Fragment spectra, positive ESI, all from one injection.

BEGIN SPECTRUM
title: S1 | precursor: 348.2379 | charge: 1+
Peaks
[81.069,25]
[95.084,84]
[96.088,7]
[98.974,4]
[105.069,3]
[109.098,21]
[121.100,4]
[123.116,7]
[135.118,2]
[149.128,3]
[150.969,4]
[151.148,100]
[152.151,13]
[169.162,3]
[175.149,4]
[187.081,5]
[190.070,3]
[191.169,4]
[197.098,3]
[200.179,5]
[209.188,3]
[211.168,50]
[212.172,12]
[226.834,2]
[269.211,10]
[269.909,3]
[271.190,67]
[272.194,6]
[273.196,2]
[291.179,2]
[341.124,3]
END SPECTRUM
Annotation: Likely formula C17H30O6 ([M+NH4]+, ion C17H34NO6+). Class: Carboxylic acids and derivatives. Elutes at 5.6 min.
Ranked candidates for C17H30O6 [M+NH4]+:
(3,7-diacetyloxy-2,8-dimethylnonan-5-yl) acetate, CC(=O)OC(CC(OC(C)=O)C(C)C)CC(OC(C)=O)C(C)C: 0.13
CCCCCCCCC(OC(C)=O)C(COC(C)=O)OC(C)=O (in silico): 0.11
something else: 0.76
Peak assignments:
271.190 = C15H27O4+ (loss of C2H7NO2)
269.211 = C16H29O3+ (loss of CH5NO3)
211.168 = C13H23O2+ (loss of C4H11NO4)
151.148 = C11H19+ (loss of C6H15NO6)
123.116 = C9H15+
121.100 = C9H13+
95.084 = C7H11+
81.069 = C6H9+

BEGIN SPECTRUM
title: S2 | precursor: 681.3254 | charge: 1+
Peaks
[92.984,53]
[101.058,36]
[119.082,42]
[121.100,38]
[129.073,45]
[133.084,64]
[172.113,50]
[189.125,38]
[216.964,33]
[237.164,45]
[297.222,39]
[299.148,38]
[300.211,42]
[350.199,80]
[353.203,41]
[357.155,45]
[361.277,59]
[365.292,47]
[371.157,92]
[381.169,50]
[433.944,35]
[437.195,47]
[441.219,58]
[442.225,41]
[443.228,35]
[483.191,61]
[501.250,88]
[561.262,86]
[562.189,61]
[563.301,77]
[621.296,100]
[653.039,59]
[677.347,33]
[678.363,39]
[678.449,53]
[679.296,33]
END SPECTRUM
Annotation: Formula C37H42FN8O2P ([M+H]+), rings plus double bonds: 21. No structure assigned. Elutes at 5.6 min.
Peak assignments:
621.296 = C35H40N7O2P+•
562.189 = C33H28FN4O2P+•

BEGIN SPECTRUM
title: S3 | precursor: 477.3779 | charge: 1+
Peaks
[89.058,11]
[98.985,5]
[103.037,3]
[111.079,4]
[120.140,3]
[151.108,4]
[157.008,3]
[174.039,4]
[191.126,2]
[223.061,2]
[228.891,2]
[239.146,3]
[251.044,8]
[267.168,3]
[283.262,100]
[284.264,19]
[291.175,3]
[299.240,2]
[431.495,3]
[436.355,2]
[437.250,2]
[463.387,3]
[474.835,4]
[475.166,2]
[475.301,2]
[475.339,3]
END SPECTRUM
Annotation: Ion formula C26H53O7+; adduct and structure open. This ion alone may not settle the call. Elutes at 7.6 min.
Peak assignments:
283.262 = C18H35O2+ (loss of C8H18O5)

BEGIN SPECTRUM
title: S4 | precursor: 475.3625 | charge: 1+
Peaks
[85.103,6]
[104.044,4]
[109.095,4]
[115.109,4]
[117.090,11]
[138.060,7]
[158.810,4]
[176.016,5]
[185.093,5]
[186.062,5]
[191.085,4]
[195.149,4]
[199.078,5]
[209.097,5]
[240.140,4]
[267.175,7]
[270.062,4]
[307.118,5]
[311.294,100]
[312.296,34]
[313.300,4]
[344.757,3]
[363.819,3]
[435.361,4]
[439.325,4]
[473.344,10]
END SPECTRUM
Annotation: Ion formula C26H51O7+; adduct and structure open. Elutes at 8.0 min.
Peak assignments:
311.294 = C20H39O2+ (loss of C6H12O5)

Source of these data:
Species: Homo sapiens
Acquired on: maXis impact HD
Sample: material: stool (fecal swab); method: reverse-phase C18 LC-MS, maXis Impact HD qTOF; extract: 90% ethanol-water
Data set: American Gut Phase 1 - Metabolomics
